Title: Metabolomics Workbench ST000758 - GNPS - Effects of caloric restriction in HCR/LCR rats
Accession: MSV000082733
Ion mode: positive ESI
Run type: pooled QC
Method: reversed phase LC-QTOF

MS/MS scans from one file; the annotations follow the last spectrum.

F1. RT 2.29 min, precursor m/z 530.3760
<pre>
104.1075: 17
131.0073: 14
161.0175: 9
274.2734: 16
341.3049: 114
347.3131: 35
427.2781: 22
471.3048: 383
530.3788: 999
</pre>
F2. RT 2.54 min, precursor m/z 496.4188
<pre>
89.0604: 134
133.0858: 208
177.1118: 110
184.0726: 39
195.1222: 27
239.1484: 37 <C10H23O6+>
283.1757: 848 <C12H27O7+>
479.3948: 275 <C26H55O7+ (loss of NH3)>
496.4206: 999 <C26H58NO7+ (precursor)>
</pre>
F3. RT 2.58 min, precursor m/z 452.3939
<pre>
89.0610: 157
133.0860: 248
151.0977: 24
177.1119: 71
195.1232: 36
239.1489: 999 <C10H23O6+>
435.3677: 465 <C24H51O6+ (loss of NH3)>
452.3943: 744 <C24H54NO6+ (precursor)>
</pre>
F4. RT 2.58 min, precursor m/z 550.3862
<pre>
86.0979: 10
104.1079: 73 <C5H14NO+>
124.9996: 11 <C2H6O4P+>
184.0735: 274 <C5H15NO4P+>
258.1096: 9
367.3206: 13 <C23H43O3+ (loss of C5H14NO4P)>
532.3758: 134 <C28H55NO6P+ (loss of H2O)>
533.2802: 36
548.6261: 12
550.3851: 999 <C28H57NO7P+ (precursor)>
</pre>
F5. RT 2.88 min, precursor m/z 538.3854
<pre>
86.0966: 10
104.1072: 58 <C5H14NO+>
124.9990: 12 <C2H6O4P+>
184.0730: 266 <C5H15NO4P+>
258.1103: 8
355.3200: 19 <C22H43O3+ (loss of C5H14NO4P)>
461.3026: 8
520.3761: 125 <C27H55NO6P+ (loss of H2O)>
536.6639: 13
538.3857: 999 <C27H57NO7P+ (precursor)>
</pre>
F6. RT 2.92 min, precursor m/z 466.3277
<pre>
155.0113: 11 <C3H8O5P+>
294.3150: 275 <C20H40N+ (loss of C3H9O6P)>
312.3265: 135 <C20H42NO+ (loss of C3H7O5P)>
392.2923: 33 <C20H43NO4P+ (loss of C3H6O2)>
423.2863: 16 <C21H44O6P+ (loss of C2H5N)>
431.3378: 8
448.3193: 122 <C23H47NO5P+ (loss of H2O)>
466.3291: 999 <C23H49NO6P+ (precursor)>
</pre>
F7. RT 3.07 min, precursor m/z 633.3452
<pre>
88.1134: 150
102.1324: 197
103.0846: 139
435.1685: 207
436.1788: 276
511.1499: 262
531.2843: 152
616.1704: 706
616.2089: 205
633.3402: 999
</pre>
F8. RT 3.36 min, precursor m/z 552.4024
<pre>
86.0969: 5
104.1076: 37 <C5H14NO+>
124.9994: 7
184.0731: 183 <C5H15NO4P+>
369.3363: 8 <C23H45O3+ (loss of C5H14NO4P)>
534.3887: 104
552.4020: 999 <C28H59NO7P+ (precursor)>
</pre>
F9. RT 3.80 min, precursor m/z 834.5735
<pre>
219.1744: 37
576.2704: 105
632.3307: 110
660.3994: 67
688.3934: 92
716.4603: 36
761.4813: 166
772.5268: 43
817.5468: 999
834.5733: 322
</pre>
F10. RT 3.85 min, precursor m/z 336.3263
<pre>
55.0574: 35
69.0715: 45
81.0712: 52
83.0871: 34
95.0861: 55 <C7H11+>
109.1018: 44 <C8H13+>
135.1169: 34 <C10H15+>
301.2892: 150 <C22H37+ (loss of H2O + NH3)>
319.2998: 604 <C22H39O+ (loss of NH3)>
336.3263: 999 <C22H42NO+ (precursor)>
</pre>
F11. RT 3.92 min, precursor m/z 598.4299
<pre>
405.3716: 999 <C27H49O2+ (loss of C6H11NO6)>
429.3709: 64 <C29H49O2+ (loss of C4H11NO6)>
447.3802: 45
470.3782: 39
471.3957: 21
509.3756: 24
527.3734: 21
545.3819: 149 <C33H53O6+ (loss of 2 H2O + NH3)>
581.4052: 90 <C33H57O8+ (loss of NH3)>
598.4293: 312 <C33H60NO8+ (precursor)>
</pre>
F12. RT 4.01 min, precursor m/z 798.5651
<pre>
149.0233: 30
184.0731: 242 <C5H15NO4P+>
391.2844: 176 <C24H39O4+>
780.5532: 999 <C44H79NO8P+ (loss of H2O)>
798.5634: 580 <C44H81NO9P+ (precursor)>
</pre>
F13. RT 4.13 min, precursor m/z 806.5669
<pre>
184.0718: 999
414.2851: 133
415.2727: 151 <C25H37NO4+•>
416.2188: 113 <C20H35NO6P+>
623.5201: 122
747.4531: 161
747.5165: 161 <C43H74NO7P+•>
771.5409: 126
788.5266: 836
788.5565: 639 <C46H79NO7P+ (loss of H2O)>
</pre>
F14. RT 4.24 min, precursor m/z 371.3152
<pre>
57.0722: 58
71.0872: 63
83.0489: 58 <C5H7O+>
101.0600: 245 <C5H9O2+>
111.0444: 289 <C6H7O2+>
129.0545: 999 <C6H9O3+>
147.0654: 314 <C6H11O4+>
241.1813: 270 <C14H25O3+ (loss of C8H18O)>
259.1908: 287 <C14H27O4+ (loss of C8H16)>
371.3153: 751 <C22H43O4+ (precursor)>
</pre>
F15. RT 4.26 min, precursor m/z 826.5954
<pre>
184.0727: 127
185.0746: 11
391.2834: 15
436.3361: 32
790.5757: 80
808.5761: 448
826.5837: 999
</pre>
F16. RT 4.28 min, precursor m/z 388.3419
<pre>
57.0716: 32
71.0873: 50
101.0600: 109 <C5H9O2+>
111.0450: 175 <C6H7O2+>
129.0549: 721 <C6H9O3+>
147.0652: 217 <C6H11O4+>
241.1793: 194
259.1928: 281
371.2299: 32
371.3174: 999 <C22H43O4+ (loss of NH3)>
</pre>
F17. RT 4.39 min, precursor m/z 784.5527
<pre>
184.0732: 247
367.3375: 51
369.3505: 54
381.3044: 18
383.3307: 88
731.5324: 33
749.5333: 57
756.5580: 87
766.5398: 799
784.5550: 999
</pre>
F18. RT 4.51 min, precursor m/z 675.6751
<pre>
303.3052: 64 <C22H39+>
321.3156: 139 <C22H41O+>
338.3420: 999 <C22H44NO+>
675.6752: 243 <C44H87N2O2+ (precursor)>
</pre>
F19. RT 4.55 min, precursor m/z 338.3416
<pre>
57.0726: 71
69.0720: 108
83.0869: 110
97.1019: 103 <C7H13+>
121.1016: 84 <C9H13+>
135.1168: 112 <C10H15+>
149.1323: 92 <C11H17+ (loss of C11H27NO)>
303.3050: 360 <C22H39+ (loss of H2O + NH3)>
321.3154: 547 <C22H41O+ (loss of NH3)>
338.3412: 999 <C22H44NO+ (precursor)>
</pre>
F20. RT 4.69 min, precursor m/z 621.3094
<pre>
223.0519: 63 <C11H12O3P+>
271.2051: 48 <C19H27O+>
279.1147: 63 <C15H20O3P+>
335.1778: 66
397.0613: 20 <C17H19O7P2+>
433.1550: 26 <C19H31O7P2+ (loss of C14H20)>
453.1235: 98 <C21H27O7P2+ (loss of C12H24)>
509.1866: 334 <C25H35O7P2+ (loss of C8H16)>
565.2482: 227 <C29H43O7P2+ (loss of C4H8)>
621.3108: 999 <C33H51O7P2+ (precursor)>
</pre>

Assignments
F1 (530.3760): No confident match or formula.
F2 (496.4188): Ion C26H58NO7+, likely [M+NH4]+ of C26H54O7; structure open. Class: Organooxygen compounds.
Ranked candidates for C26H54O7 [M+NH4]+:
  3,6,9,12,15,18-Hexaoxadotriacontan-1-ol, CCCCCCCCCCCCCCOCCOCCOCCOCCOCCOCCO, p=0.30
  CCCCCCCCCCCCC(C)OCCOCCOCCOCCOCCOCCO (in silico), p=0.07
  something else, p=0.63
F3 (452.3939): Ion C24H54NO6+, likely [M+NH4]+ of C24H50O6; structure open. Class: Organooxygen compounds.
Ranked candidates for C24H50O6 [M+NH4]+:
  CCCCCCCCCCCCCCOCCOCCOCCOCCOCCO, p=0.43
  CCCCCCCCCCCCC(C)OCCOCCOCCOCCOCCO (in silico), p=0.05
  something else, p=0.52
F4 (550.3862): LPC 20:1, C28H56NO7P, [M+H]+; lysophosphatidylcholine by its class-specific fragments.
F5 (538.3854): Lipid: LPC 19:0 (C27H56NO7P, [M+H]+).
F6 (466.3277): Ion C23H49NO6P+, likely [M+H]+ of C23H48NO6P; structure open. Class: Glycerophospholipids.
F7 (633.3452): Unassigned.
F8 (552.4024): LPC 20:0, C28H58NO7P, [M+H]+; lysophosphatidylcholine by its class-specific fragments.
F9 (834.5735): Unknown.
F10 (336.3263): Ion formula C22H42NO+; adduct and structure open.
F11 (598.4299): Ion C33H60NO8+, likely [M+NH4]+ of C33H56O8; structure open.
Ranked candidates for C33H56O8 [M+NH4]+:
  CCCCCCCCCCCCCCCCCCCCCc1cc(O)cc(OC2OC(C(=O)O)C(O)C(O)C2O)c1 (in silico), p=0.21
  something else, p=0.79
F12 (798.5651): Ion C44H81NO9P+, likely [M+H]+ of C44H80NO9P; structure open. Class: Glycerophospholipids.
F13 (806.5669): Level 3: PC 38:6 | C46H80NO8P | [M+H]+.
F14 (371.3152): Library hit: Di(2-ethylhexyl) adipate; C22H42O4; [M+H]+; CCCCC(CC)COC(=O)CCCCC(=O)OCC(CC)CCCC. Co-elutes with F16, which gives this ion as a fragment: possibly formed in the source.
F15 (826.5954): Unknown.
F16 (388.3419): Ion formula C22H46NO4+; adduct and structure open. Class: Fatty Acyls.
F17 (784.5527): Not annotated.
F18 (675.6751): Ion formula C44H87N2O2+; adduct and structure open. Class: Fatty Acyls.
F19 (338.3416): Ion formula C22H44NO+; adduct and structure open. Class: Fatty Acyls.
F20 (621.3094): Ion C33H51O7P2+, likely [M+H]+ of C33H50O7P2; structure open. Class: Benzene and substituted derivatives.
Ranked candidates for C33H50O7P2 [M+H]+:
  CC(C)(C)c1ccc(OP2OCC3(CO2)COP(=O)(Oc2ccc(C(C)(C)C)cc2C(C)(C)C)OC3)c(C(C)(C)C)c1, p=0.30
  CC(C)(C)c1ccc(OP2(=O)OCC3(CO2)COP(=O)(c2ccc(C(C)(C)C)cc2C(C)(C)C)OC3)c(C(C)(C)C)c1 (in silico), p=0.04
  something else, p=0.66
